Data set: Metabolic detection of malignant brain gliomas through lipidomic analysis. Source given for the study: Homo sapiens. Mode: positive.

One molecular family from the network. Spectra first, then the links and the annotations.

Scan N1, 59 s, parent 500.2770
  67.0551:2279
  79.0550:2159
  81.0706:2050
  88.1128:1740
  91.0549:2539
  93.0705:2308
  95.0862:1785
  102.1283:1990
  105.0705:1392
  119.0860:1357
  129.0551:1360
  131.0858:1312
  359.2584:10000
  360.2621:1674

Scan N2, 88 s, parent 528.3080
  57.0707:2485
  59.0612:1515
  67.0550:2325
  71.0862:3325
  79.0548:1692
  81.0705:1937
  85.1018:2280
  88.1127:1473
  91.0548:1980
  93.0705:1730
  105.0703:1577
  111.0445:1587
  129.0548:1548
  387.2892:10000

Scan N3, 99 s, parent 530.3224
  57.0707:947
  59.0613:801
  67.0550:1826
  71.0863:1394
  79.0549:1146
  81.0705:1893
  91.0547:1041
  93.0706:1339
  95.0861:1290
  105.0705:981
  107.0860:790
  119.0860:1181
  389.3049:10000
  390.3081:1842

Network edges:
N3 vs N2: delta m/z 2.0144, +H2
N2 vs N1: delta m/z 28.0310, +C2H4

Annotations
N2: lysophosphatidylethanolamine; LPE 22:5; C27H46NO7P; [M+H]+.
N3: Lipid: LPE 22:4 (C27H48NO7P, [M+H]+). The chain is known only by its carbons and double bonds.
N1: Fragments are those of a lysophosphatidylethanolamine. Mass fits LPE 20:5, C25H42NO7P, as [M+H]+. Double-bond position and branching are not determined.
